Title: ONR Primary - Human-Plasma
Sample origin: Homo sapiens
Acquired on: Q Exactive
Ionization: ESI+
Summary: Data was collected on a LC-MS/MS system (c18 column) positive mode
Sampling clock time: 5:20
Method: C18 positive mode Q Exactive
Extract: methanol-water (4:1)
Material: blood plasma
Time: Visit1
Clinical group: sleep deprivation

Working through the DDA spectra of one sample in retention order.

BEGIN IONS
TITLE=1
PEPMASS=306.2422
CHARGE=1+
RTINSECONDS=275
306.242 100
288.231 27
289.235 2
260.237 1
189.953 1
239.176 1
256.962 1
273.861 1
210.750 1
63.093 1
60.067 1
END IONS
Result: The ion is C19H32NO2+.
Peaks:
- m/z 306.242 C19H32NO2+ precursor
- m/z 288.231 C19H30NO+ loss of H2O
- m/z 260.237 C18H30N+ loss of CH2O2

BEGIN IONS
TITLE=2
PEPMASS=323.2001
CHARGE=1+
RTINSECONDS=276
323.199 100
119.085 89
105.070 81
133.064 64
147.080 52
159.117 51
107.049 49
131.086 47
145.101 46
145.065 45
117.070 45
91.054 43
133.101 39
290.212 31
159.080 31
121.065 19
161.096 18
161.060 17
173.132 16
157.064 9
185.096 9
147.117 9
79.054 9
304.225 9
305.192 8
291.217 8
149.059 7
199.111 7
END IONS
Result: The ion is C22H27O2+.
Peaks:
- m/z 323.199 C22H27O2+ precursor
- m/z 199.111 C14H15O+ loss of C8H12O
- m/z 185.096 C13H13O+ loss of C9H14O
- m/z 173.132 C13H17+ loss of C9H10O2
- m/z 161.096 C11H13O+ loss of C11H14O
- m/z 161.060 C10H9O2+ loss of C12H18
- m/z 159.117 C12H15+ loss of C10H12O2
- m/z 159.080 C11H11O+ loss of C11H16O
- m/z 157.064 C11H9O+ loss of C11H18O
- m/z 149.059 C9H9O2+ loss of C13H18
- m/z 147.117 C11H15+ loss of C11H12O2
- m/z 147.080 C10H11O+ loss of C12H16O
- m/z 145.101 C11H13+ loss of C11H14O2
- m/z 145.065 C10H9O+ loss of C12H18O
- m/z 133.101 C10H13+ loss of C12H14O2
- m/z 133.064 C9H9O+ loss of C13H18O
- m/z 131.086 C10H11+ loss of C12H16O2
- m/z 121.065 C8H9O+
- m/z 119.085 C9H11+
- m/z 117.070 C9H9+
- m/z 107.049 C7H7O+
- m/z 105.070 C8H9+
- m/z 91.054 C7H7+
- m/z 79.054 C6H7+

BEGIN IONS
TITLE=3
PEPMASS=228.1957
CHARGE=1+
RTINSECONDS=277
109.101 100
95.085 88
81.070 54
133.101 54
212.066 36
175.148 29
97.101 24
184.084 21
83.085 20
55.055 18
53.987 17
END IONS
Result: The ion is C13H26NO2+.
Peaks:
- m/z 175.148 C13H19+ loss of 2 H2O + NH3
- m/z 133.101 C10H13+ loss of C3H13NO2
- m/z 109.101 C8H13+ loss of C5H13NO2
- m/z 97.101 C7H13+ loss of C6H13NO2
- m/z 95.085 C7H11+ loss of C6H15NO2
- m/z 83.085 C6H11+ loss of C7H15NO2
- m/z 81.070 C6H9+ loss of C7H17NO2
- m/z 55.055 C4H7+ loss of C9H19NO2

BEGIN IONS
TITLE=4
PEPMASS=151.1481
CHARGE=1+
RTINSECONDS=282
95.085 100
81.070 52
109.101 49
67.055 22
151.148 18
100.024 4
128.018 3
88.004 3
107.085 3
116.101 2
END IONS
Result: The ion is C11H19+.
Peaks:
- m/z 151.148 C11H19+ precursor
- m/z 109.101 C8H13+ loss of C3H6
- m/z 95.085 C7H11+ loss of C4H8
- m/z 81.070 C6H9+ loss of C5H10
- m/z 67.055 C5H7+ loss of C6H12

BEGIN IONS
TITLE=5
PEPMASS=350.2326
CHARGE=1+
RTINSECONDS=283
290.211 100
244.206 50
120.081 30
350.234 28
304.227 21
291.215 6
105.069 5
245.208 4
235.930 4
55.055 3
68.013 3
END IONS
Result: C20H32NO4+; most likely C20H31NO4 as [M+H]+. No structure assigned. Class: Carboxylic acids and derivatives.
Peaks:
- m/z 350.234 C20H32NO4+ precursor
- m/z 304.227 C19H30NO2+ loss of CH2O2
- m/z 290.211 C18H28NO2+ loss of C2H4O2
- m/z 244.206 C17H26N+ loss of C3H6O4
- m/z 120.081 C8H10N+
- m/z 105.069 C8H9+
Ranked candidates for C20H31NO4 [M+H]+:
- 14% CCCCCCCCC(NC(Cc1ccccc1)C(=O)O)C(=O)OC (in silico)
- 86% not listed

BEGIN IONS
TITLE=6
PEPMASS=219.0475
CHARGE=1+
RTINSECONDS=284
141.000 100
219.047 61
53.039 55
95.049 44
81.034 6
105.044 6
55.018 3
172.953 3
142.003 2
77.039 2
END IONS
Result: Neutral formula C12H10O2S ([M+H]+); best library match Diphenylsulfone, SMILES O=S(=O)(c1ccccc1)c1ccccc1.
Peaks:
- m/z 219.047 C12H11O2S+ precursor
- m/z 141.000 C6H5O2S+ (*S(=O)(=O)c1ccccc1)
- m/z 95.049 C6H7O+ loss of C6H4OS
- m/z 81.034 C5H5O+ loss of C7H6OS
- m/z 77.039 C6H5+ phenyl
- m/z 55.018 C3H3O+ loss of C9H8OS
- m/z 53.039 C4H5+ loss of C8H6O2S

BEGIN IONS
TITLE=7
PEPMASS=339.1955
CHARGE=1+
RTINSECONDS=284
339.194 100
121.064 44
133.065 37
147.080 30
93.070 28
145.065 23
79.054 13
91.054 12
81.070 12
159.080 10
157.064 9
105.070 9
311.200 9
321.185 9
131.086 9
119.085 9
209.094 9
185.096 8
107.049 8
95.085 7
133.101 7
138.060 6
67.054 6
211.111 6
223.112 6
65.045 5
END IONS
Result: The ion is C22H27O3+.
Peaks:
- m/z 339.194 C22H27O3+ precursor
- m/z 321.185 C22H25O2+ loss of H2O
- m/z 311.200 C21H27O2+ loss of CO
- m/z 223.112 C16H15O+ loss of C6H12O2
- m/z 211.111 C15H15O+ loss of C7H12O2
- m/z 185.096 C13H13O+ loss of C9H14O2
- m/z 159.080 C11H11O+ loss of C11H16O2
- m/z 157.064 C11H9O+ loss of C11H18O2
- m/z 147.080 C10H11O+ loss of C12H16O2
- m/z 145.065 C10H9O+ loss of C12H18O2
- m/z 133.101 C10H13+
- m/z 133.065 C9H9O+
- m/z 131.086 C10H11+
- m/z 121.064 C8H9O+
- m/z 119.085 C9H11+
- m/z 107.049 C7H7O+
- m/z 105.070 C8H9+
- m/z 95.085 C7H11+
- m/z 93.070 C7H9+
- m/z 91.054 C7H7+
- m/z 81.070 C6H9+
- m/z 79.054 C6H7+
- m/z 67.054 C5H7+

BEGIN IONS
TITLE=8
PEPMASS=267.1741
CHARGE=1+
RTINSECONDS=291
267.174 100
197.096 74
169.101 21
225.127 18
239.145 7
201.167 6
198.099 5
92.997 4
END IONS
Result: The ion is C19H23O+.
Peaks:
- m/z 267.174 C19H23O+ precursor
- m/z 225.127 C16H17O+ loss of C3H6
- m/z 197.096 C14H13O+ loss of C5H10
- m/z 169.101 C13H13+ loss of C6H10O
